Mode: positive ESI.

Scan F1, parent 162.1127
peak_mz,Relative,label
162.112,100,C7H16NO3+ precursor
132.077,52,
60.083,34,
58.067,11,
102.090,10,C5H12NO+ (C2H4O2 lost)
103.039,9,C4H7O3+ (C3H9N lost)
85.031,7,
59.074,6,
57.035,5,
60.045,4,C2H6NO+ (C5H10O2 lost)
Assignment: Ion formula C7H16NO3+; adduct and structure open. Elutes at 21 s.

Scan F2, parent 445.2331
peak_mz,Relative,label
387.179,100,C22H27O6+ (C2H6N2 lost)
59.062,46,
445.231,37,C24H33N2O6+ precursor
404.204,17,C22H30NO6+ (C2H3N lost)
267.121,11,C14H19O5+ (C10H14N2O lost)
Assignment: Ion formula C24H33N2O6+; adduct and structure open. This ion alone may not settle the call. Elutes at 32 s.

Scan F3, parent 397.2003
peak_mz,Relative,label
119.085,100,C9H11+
397.199,35,C24H29O5+ precursor
133.064,17,C9H9O+
117.070,4,C9H9+
Assignment: Ion formula C24H29O5+; adduct and structure open. Elutes at 47 s.
Ranked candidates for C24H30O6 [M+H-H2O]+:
- Dimethyldibenzylidene sorbitol, Cc1ccc(C2OC3COC(c4ccc(C)c(C)c4)OC3C(C(O)CO)O2)cc1C 0.21
- Cc1ccc(C)c(C2OC3COC(c4cc(C)ccc4C)OC3C(C(O)CO)O2)c1 0.07
- none of these 0.72

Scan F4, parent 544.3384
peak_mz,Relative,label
184.072,100,C5H15NO4P+
544.338,99,C28H51NO7P+ precursor
520.336,81,
532.388,12,
532.279,6,
419.182,4,
Assignment: Ion C28H51NO7P+, likely [M+H]+ of C28H50NO7P; structure open. Elutes at 72 s.

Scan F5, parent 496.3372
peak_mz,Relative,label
496.339,100,C24H51NO7P+ precursor
184.073,99,C5H15NO4P+
478.294,15,
337.273,6,C21H37O3+ (C3H14NO4P lost)
Assignment: Ion formula C24H51NO7P+; adduct and structure open. Class: Glycerophospholipids. Elutes at 88 s.

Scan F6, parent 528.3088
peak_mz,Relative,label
528.306,100,C27H47NO7P+ precursor
387.288,40,C25H39O3+ (C2H8NO4P lost)
510.295,14,C27H45NO6P+ (H2O lost)
356.292,4,
493.392,3,
59.063,3,
131.087,2,
145.100,2,C11H13+
133.100,2,C10H13+
313.250,2,C22H33O+
Assignment: Lipid: LPE 22:5 (C27H46NO7P, [M+H]+). Elutes at 94 s.

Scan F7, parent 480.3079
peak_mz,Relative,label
480.308,100,C23H47NO7P+ precursor
339.289,55,C21H39O3+ (C2H8NO4P lost)
462.296,15,C23H45NO6P+ (H2O lost)
308.294,5,C20H38NO+ (C3H9O6P lost)
419.253,4,C21H40O6P+ (C2H7NO lost)
Assignment: [M+H]+ of LPE 18:1, C23H46NO7P (rule-based lipid annotation). The chain is known only by its carbons and double bonds. Elutes at 112 s.

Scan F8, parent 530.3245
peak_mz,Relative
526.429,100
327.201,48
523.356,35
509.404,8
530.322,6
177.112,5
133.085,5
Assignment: Not annotated. Elutes at 118 s.

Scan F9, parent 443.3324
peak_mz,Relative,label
443.335,100,C23H48NaO6+ precursor
195.122,26,C8H19O5+
377.326,20,C21H45O5+ (C2H3NaO lost)
313.205,13,
331.215,13,
394.352,12,
355.283,5,
415.281,5,
373.263,4,
355.254,2,
Assignment: Ion C23H48NaO6+, likely [M+Na]+ of C23H48O6; structure open. This ion alone may not settle the call. Elutes at 132 s.

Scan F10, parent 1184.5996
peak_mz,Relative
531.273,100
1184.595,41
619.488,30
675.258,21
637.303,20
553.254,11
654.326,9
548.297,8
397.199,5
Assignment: Not annotated. Elutes at 168 s.

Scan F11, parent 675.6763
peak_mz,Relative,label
338.342,100,C22H44NO+
675.675,38,C44H87N2O2+ precursor
321.315,10,C22H41O+
303.304,5,C22H39+
Assignment: Ion formula C44H87N2O2+; adduct and structure open. Elutes at 271 s.

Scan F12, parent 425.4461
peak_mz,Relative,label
338.341,100,C22H44NO+ (C5H13N lost)
88.112,28,C5H14N+
417.156,21,
321.314,19,
303.303,5,
Assignment: Ion formula C27H57N2O+; adduct and structure open. Elutes at 273 s.

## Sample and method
Organism or sample type: Homo sapiens
Material: plasma
Data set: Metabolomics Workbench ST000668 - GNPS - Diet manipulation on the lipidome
